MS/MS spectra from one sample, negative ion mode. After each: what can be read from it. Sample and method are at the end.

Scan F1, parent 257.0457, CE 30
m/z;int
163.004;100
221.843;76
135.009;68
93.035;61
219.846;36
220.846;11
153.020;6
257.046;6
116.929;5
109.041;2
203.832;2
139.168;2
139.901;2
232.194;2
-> Ion C14H9O5-, likely [M-H]- of C14H10O5; structure open. Estimated probability 0.99. Retention 260 s.
Annotated peaks: m/z 257.046 C14H9O5- (precursor); m/z 153.020 C7H5O4-; m/z 93.035 C6H5O-

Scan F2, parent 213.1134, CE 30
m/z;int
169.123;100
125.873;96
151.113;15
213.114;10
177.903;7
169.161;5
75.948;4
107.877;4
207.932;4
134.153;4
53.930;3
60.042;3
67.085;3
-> Ion C11H17O4-, likely [M-H]- of C11H18O4; structure open. Estimated probability 0.98. Retention 260 s.
Annotated peaks: m/z 213.114 C11H17O4- (precursor); m/z 169.123 C10H17O2-; m/z 151.113 C10H15O-

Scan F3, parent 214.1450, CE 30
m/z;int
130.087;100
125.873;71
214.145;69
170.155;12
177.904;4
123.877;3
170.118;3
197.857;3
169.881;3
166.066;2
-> Ion C11H20NO3-, likely [M-H]- of C11H21NO3; structure open. Class: Carboxylic acids and derivatives. Estimated probability 0.99. Retention 262 s.
Chance of each structure for C11H21NO3 [M-H]-: 4-methyl-2-(pentanoylamino)pentanoic acid, CCCCC(=O)NC(CC(C)C)C(=O)O (in silico), p=0.08; 4-methyl-2-(2-methylbutanoylamino)pentanoic acid, CCC(C)C(=O)NC(CC(C)C)C(=O)O, p=0.03; none of these, p=0.89
Annotated peaks: m/z 214.145 C11H20NO3- (precursor); m/z 170.155 C10H20NO-; m/z 130.087 C6H12NO2-

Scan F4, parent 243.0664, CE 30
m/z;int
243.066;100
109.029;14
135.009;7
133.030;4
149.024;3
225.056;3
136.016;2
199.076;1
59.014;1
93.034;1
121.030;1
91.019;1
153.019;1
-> The ion is C14H11O4-. Class: Stilbenes. Estimated probability 1.00. Retention 262 s.
Annotated peaks: m/z 243.066 C14H11O4- (precursor); m/z 225.056 C14H9O3-; m/z 199.076 C13H11O2-; m/z 149.024 C8H5O3-; m/z 136.016 C7H4O3-•; m/z 133.030 C8H5O2-; m/z 121.030 C7H5O2-; m/z 109.029 C6H5O2-; m/z 93.034 C6H5O-; m/z 59.014 C2H3O2-

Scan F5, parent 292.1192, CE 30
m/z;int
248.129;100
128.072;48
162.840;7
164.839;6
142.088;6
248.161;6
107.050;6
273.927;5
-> Ion C15H18NO5-, likely [M-H]- of C15H19NO5; structure open. Estimated probability 0.85. Retention 263 s.
Annotated peaks: m/z 248.129 C14H18NO3-; m/z 142.088 C7H12NO2-; m/z 128.072 C6H10NO2-; m/z 107.050 C7H7O-

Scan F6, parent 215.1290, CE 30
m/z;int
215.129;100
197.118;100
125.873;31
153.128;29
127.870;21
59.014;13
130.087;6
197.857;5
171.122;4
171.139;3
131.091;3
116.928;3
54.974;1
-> Ion C11H19O4-, likely [M-H]- of C11H20O4; structure open. Class: Fatty Acyls. Estimated probability 1.00. Retention 265 s.
Chance of each structure for C11H20O4 [M-H]-: Undecanedioic acid, O=C(O)CCCCCCCCCC(=O)O, p=0.25; 3,3,5,5-tetramethylheptanedioic acid, CC(C)(CC(=O)O)CC(C)(C)CC(=O)O, p=0.05; none of these, p=0.70
Annotated peaks: m/z 215.129 C11H19O4- (precursor); m/z 197.118 C11H17O3-; m/z 153.128 C10H17O-; m/z 59.014 C2H3O2-

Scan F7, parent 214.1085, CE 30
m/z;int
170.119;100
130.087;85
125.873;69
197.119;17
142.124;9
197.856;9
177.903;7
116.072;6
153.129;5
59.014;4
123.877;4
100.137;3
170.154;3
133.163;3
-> Ion C10H16NO4-, likely [M-H]- of C10H17NO4; structure open. Estimated probability 0.97. Retention 266 s.
Chance of each structure for C10H17NO4 [M-H]-: 4-methyl-2-(2-oxobutanoylamino)pentanoic acid, CCC(=O)C(=O)NC(CC(C)C)C(=O)O, p=0.30; 4-methyl-2-(4-oxobutanoylamino)pentanoic acid, CC(C)CC(NC(=O)CCC=O)C(=O)O, p=0.08; CCC(=O)C(=O)NC(C(=O)O)C(C)CC (in silico), p=0.06; Dihydrokainic acid, CC(C)C1CNC(C(=O)O)C1CC(=O)O, p=0.03; none of these, p=0.53
Annotated peaks: m/z 170.119 C9H16NO2-; m/z 142.124 C8H16NO-; m/z 130.087 C6H12NO2-; m/z 116.072 C5H10NO2-; m/z 59.014 C2H3O2-

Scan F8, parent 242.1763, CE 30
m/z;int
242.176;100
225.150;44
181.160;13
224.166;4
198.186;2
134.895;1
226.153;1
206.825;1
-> Ion C13H24NO3-, likely [M-H]- of C13H25NO3; structure open. Class: Fatty Acyls. Estimated probability 1.00. Retention 266 s.
Chance of each structure for C13H25NO3 [M-H]-: 13-amino-13-oxotridecanoic acid, NC(=O)CCCCCCCCCCCC(=O)O (in silico), p=0.17; none of these, p=0.83
Annotated peaks: m/z 242.176 C13H24NO3- (precursor); m/z 225.150 C13H21O3-; m/z 224.166 C13H22NO2-; m/z 198.186 C12H24NO-; m/z 181.160 C12H21O-

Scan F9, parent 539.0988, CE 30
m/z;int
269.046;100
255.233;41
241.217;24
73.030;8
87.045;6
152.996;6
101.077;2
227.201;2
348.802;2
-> The ion is C30H19O10-. Estimated probability 0.98. Retention 267 s.
Annotated peaks: m/z 269.046 C15H9O5-; m/z 73.030 C3H5O2-

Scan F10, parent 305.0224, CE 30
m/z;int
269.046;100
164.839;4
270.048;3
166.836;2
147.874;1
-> Ion C15H10ClO5-, likely [M+Cl]- of C15H10O5; structure open. Estimated probability 0.97. Retention 267 s.
Chance of each structure for C15H10O5 [M+Cl]-: Apigenin, O=c1cc(-c2ccc(O)cc2)oc2cc(O)cc(O)c12, p=0.13; Galangin, O=c1c(O)c(-c2ccccc2)oc2cc(O)cc(O)c12, p=0.03; none of these, p=0.84
Annotated peaks: m/z 269.046 C15H9O5-

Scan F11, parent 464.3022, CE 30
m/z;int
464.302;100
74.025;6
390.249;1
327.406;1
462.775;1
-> Ion C26H42NO6-, likely [M-H]- of C26H43NO6; structure open. Class: Steroids and steroid derivatives. Estimated probability 0.91. Retention 271 s.
Chance of each structure for C26H43NO6 [M-H]-: CC(CCC(=O)NCC(=O)O)C1CCC2C3CC(O)C4C(O)CCCC4(C)C3CC(O)C12C, p=0.28; CC(CCC(=O)NCC(=O)O)C1CCC2C3C(O)CC4CC(O)CCC4(C)C3CC(C)C12O, p=0.09; CC(CCC(=O)NCC(=O)O)C1CCC2C3CC(O)C4CC(O)CCC4(C)C3CC(O)C12C, p=0.08; glycohyocholic acid, CC(CCC(=O)NCC(=O)O)C1CCC2C3C(O)C(O)C4CC(O)CCC4(C)C3CCC12C, p=0.08; CC(CCC(=O)NCC(=O)O)C1CCC2C3(O)CCC4CC(O)CCC4(C)C3CC(O)C12C, p=0.04; none of these, p=0.43
Annotated peaks: m/z 464.302 C26H42NO6- (precursor); m/z 74.025 C2H4NO2-

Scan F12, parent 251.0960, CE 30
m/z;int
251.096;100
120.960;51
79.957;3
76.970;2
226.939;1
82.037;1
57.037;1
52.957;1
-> Ion C10H19O5S-, likely [M-H]- of C10H20O5S; structure open. Class: Organic sulfonic acids and derivatives. Estimated probability 0.99. Retention 271 s.
Chance of each structure for C10H20O5S [M-H]-: 2-octoxy-2-oxoethanesulfonic acid, CCCCCCCCOC(=O)CS(=O)(=O)O, p=0.47; 2-(6-methylheptoxy)-2-oxoethanesulfonic acid, CC(C)CCCCCOC(=O)CS(=O)(=O)O, p=0.06; CCCCC(CC)COC(=O)CS(=O)(=O)O (in silico), p=0.05; none of these, p=0.42
Annotated peaks: m/z 251.096 C10H19O5S- (precursor); m/z 120.960 C2HO4S-

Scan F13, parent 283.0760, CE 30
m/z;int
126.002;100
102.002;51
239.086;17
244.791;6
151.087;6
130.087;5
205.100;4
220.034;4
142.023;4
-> Ion C12H15N2O4S-, likely [M-H]- of C12H16N2O4S; structure open. Estimated probability 0.85. Retention 272 s.
Annotated peaks: m/z 239.086 C11H15N2O2S-; m/z 151.087 C8H11N2O-; m/z 130.087 C6H12NO2-; m/z 126.002 C5H4NOS-; m/z 102.002 C3H4NOS-

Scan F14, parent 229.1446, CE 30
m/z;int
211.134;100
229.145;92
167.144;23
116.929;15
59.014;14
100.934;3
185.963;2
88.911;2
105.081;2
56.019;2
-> The ion is C12H21O4-. Class: Fatty Acyls. Estimated probability 1.00. Retention 277 s.
Annotated peaks: m/z 229.145 C12H21O4- (precursor); m/z 211.134 C12H19O3-; m/z 167.144 C11H19O-; m/z 59.014 C2H3O2-

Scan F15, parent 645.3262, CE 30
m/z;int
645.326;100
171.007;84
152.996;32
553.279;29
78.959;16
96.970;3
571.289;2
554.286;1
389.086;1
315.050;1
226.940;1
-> Best formula C28H55O14P as [M-H]-; not identified further. Retention 279 s.
Annotated peaks: m/z 645.326 C28H54O14P- (precursor); m/z 553.279 C25H46O11P-; m/z 171.007 C3H8O6P-; m/z 152.996 C3H6O5P-; m/z 78.959 O3P-

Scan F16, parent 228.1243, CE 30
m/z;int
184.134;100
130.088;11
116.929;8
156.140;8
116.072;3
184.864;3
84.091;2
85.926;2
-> Ion C11H18NO4-, likely [M-H]- of C11H19NO4; structure open. Class: Carboxylic acids and derivatives. Estimated probability 0.99. Retention 281 s.
Annotated peaks: m/z 184.134 C10H18NO2-; m/z 156.140 C9H18NO-; m/z 130.088 C6H12NO2-

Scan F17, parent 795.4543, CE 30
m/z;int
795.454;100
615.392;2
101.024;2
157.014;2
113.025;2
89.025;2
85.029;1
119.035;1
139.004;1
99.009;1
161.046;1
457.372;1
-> Ion C42H67O14-, likely [M-H]- of C42H68O14; structure open. Class: Prenol lipids. Estimated probability 1.00. Retention 282 s.
Chance of each structure for C42H68O14 [M-H]-: Soyasaponin III, CC1(C)CC(O)C2(C)CCC3(C)C(=CCC4C5(C)CCC(OC6OC(C(=O)O)C(O)C(O)C6OC6OC(CO)C(O)C(O)C6O)C(C)(CO)C5CCC43C)C2C1, p=0.30; CC1(C)CCC2(CO)C(O)CC3(C)C(=CCC4C5(C)CCC(OC6OC(C(=O)O)C(O)C(O)C6OC6OC(CO)C(O)C(O)C6O)C(C)(C)C5CCC43C)C2C1, p=0.05; CC1(C)CCC2(CO)C(O)CC3(C)C(=CCC4C5(C)CCC(OC6OC(C(=O)O)C(O)C(OC7OC(CO)C(O)C(O)C7O)C6O)C(C)(C)C5CCC43C)C2C1, p=0.04; none of these, p=0.61
Annotated peaks: m/z 795.454 C42H67O14- (precursor); m/z 615.392 C36H55O8-; m/z 161.046 C6H9O5-; m/z 157.014 C6H5O5-; m/z 119.035 C4H7O4-; m/z 113.025 C5H5O3-; m/z 101.024 C4H5O3-; m/z 99.009 C4H3O3-; m/z 89.025 C3H5O3-; m/z 85.029 C4H5O2-

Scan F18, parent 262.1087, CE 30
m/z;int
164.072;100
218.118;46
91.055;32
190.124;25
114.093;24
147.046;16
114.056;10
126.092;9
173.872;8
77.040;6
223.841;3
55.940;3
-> Ion C14H16NO4-, likely [M-H]- of C14H17NO4; structure open. Class: Carboxylic acids and derivatives. Estimated probability 0.99. Retention 283 s.
Chance of each structure for C14H17NO4 [M-H]-: 2-(2-oxopentanoylamino)-3-phenylpropanoic acid, CCCC(=O)C(=O)NC(Cc1ccccc1)C(=O)O, p=0.14; CC(C)C(=O)C(=O)NC(Cc1ccccc1)C(=O)O (in silico), p=0.06; none of these, p=0.80
Annotated peaks: m/z 218.118 C13H16NO2-; m/z 190.124 C12H16NO-; m/z 164.072 C9H10NO2-; m/z 147.046 C9H7O2-; m/z 126.092 C7H12NO-; m/z 114.093 C6H12NO-; m/z 114.056 C5H8NO2-; m/z 91.055 C7H7-; m/z 77.040 C6H5-

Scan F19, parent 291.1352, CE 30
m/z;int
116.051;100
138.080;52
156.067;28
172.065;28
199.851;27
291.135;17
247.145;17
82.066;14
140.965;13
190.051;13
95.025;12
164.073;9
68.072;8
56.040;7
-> Ion C15H19N2O4-, likely [M-H]- of C15H20N2O4; structure open. Class: Carboxylic acids and derivatives. Estimated probability 0.85. Retention 284 s.
Chance of each structure for C15H20N2O4 [M-H]-: CC(C)CC(=NO)C(=O)NC(Cc1ccccc1)C(=O)O, p=0.35; none of these, p=0.65
Annotated peaks: m/z 291.135 C15H19N2O4- (precursor); m/z 247.145 C14H19N2O2-; m/z 190.051 C10H8NO3-; m/z 172.065 C10H8N2O-•; m/z 164.073 C9H10NO2-; m/z 156.067 C7H10NO3-; m/z 138.080 C7H10N2O-•; m/z 116.051 C8H6N-; m/z 95.025 C4H3N2O-; m/z 82.066 C5H8N-

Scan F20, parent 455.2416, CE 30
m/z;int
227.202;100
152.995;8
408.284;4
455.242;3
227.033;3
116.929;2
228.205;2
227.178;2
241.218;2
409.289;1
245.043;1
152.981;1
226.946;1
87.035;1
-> [M-H]- of LPG 14:0, C20H41O9P (rule-based lipid annotation). Branching and the place of the chain on the backbone are not determined. Retention 288 s.
Annotated peaks: m/z 455.242 C20H40O9P- (precursor); m/z 227.202 C14H27O2-; m/z 152.995 C3H6O5P-

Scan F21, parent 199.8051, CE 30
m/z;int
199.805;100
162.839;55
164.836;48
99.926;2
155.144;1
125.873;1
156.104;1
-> Unknown. Retention 289 s.

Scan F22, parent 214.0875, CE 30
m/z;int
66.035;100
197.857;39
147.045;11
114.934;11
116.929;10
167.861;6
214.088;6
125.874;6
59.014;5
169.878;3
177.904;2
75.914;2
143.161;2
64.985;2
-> Ion C13H12NO2-, likely [M-H]- of C13H13NO2; structure open. Estimated probability 0.99. Retention 290 s.
Chance of each structure for C13H13NO2 [M-H]-: 3-phenyl-2-pyrrolylpropanoic acid, O=C(O)C(Cc1ccccc1)n1cccc1, p=0.15; 3-phenyl-3-pyrrol-1-ylpropanoic acid, O=C(O)CC(c1ccccc1)n1cccc1, p=0.08; none of these, p=0.77
Annotated peaks: m/z 214.088 C13H12NO2- (precursor); m/z 147.045 C9H7O2-; m/z 66.035 C4H4N-; m/z 59.014 C2H3O2-

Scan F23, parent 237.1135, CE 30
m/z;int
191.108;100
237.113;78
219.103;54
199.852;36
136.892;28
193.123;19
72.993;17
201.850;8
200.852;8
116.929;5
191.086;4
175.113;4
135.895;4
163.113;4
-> The ion is C13H17O4-. Estimated probability 1.00. Retention 293 s.
Annotated peaks: m/z 237.113 C13H17O4- (precursor); m/z 219.103 C13H15O3-; m/z 193.123 C12H17O2-; m/z 191.108 C12H15O2-; m/z 175.113 C12H15O-; m/z 72.993 C2HO3-

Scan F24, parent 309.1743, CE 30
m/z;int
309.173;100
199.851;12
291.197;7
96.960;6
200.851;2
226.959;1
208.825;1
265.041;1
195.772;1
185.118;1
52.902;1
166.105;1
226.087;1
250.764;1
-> No annotation. Retention 293 s.

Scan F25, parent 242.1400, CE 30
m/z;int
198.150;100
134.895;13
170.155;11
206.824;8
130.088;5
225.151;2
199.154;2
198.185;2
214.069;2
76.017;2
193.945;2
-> Ion C12H20NO4-, likely [M-H]- of C12H21NO4; structure open. Class: Carboxylic acids and derivatives. Estimated probability 0.96. Retention 294 s.
Annotated peaks: m/z 198.150 C11H20NO2-; m/z 170.155 C10H20NO-; m/z 130.088 C6H12NO2-

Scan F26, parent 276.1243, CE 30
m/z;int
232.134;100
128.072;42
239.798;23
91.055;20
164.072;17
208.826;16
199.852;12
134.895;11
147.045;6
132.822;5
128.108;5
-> Ion C15H18NO4-, likely [M-H]- of C15H19NO4; structure open. Class: Carboxylic acids and derivatives. Estimated probability 0.99. Retention 295 s.
Chance of each structure for C15H19NO4 [M-H]-: CC(C)CC(=O)C(=O)NC(Cc1ccccc1)C(=O)O (in silico), p=0.14; CCC(C)C(=O)C(=O)NC(Cc1ccccc1)C(=O)O (in silico), p=0.04; none of these, p=0.82
Annotated peaks: m/z 232.134 C14H18NO2-; m/z 164.072 C9H10NO2-; m/z 147.045 C9H7O2-; m/z 128.108 C7H14NO-; m/z 128.072 C6H10NO2-; m/z 91.055 C7H7-

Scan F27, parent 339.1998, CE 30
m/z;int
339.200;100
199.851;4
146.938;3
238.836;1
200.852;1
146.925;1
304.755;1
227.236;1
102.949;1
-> Not annotated. Retention 301 s.

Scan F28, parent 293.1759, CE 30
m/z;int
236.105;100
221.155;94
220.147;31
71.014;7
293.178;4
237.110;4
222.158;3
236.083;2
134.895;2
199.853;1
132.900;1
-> The ion is best explained as C17H25O4-. Retention 301 s.
Annotated peaks: m/z 293.178 C17H25O4- (precursor); m/z 236.105 C13H16O4-•; m/z 221.155 C14H21O2-; m/z 220.147 C14H20O2-•; m/z 71.014 C3H3O2-

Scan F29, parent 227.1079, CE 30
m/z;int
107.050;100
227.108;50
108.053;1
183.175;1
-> Ion C15H15O2-, likely [M-H]- of C15H16O2; structure open. Class: Benzene and substituted derivatives. Estimated probability 0.99. Retention 310 s.
Chance of each structure for C15H16O2 [M-H]-: 2-[(2-hydroxy-5-methylphenyl)methyl]-4-methylphenol, Cc1ccc(O)c(Cc2cc(C)ccc2O)c1, p=0.15; 4-[(4-hydroxy-3-methylphenyl)methyl]-2-methylphenol, Cc1cc(Cc2ccc(O)c(C)c2)ccc1O, p=0.04; none of these, p=0.81
Annotated peaks: m/z 227.108 C15H15O2- (precursor); m/z 107.050 C7H7O-

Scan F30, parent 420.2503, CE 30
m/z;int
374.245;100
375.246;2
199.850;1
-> The ion is C22H34N3O5-. Class: Benzene and substituted derivatives. Estimated probability 0.98. Retention 311 s.
Annotated peaks: m/z 374.245 C21H32N3O3-

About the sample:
Organism or sample type: Lacticaseibacillus casei
MS platform: Thermo Orbitrap Exploris 120
Preparation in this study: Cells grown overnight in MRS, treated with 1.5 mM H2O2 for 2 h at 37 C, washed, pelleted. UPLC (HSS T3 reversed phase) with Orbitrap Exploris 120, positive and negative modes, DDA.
Medium: MRS
Time: 2 hours
Treatment: hydrogen peroxide oxidative stress
Method: negative ion mode, reversed phase
Material: bacterial cells
Genotype: wild type
Dose: 1.5 mM
Data set: Study on the metabolic pathways of evolutionary Lacticaseibacillus casei and wild-type Lacticaseibacillus casei under oxidative stress
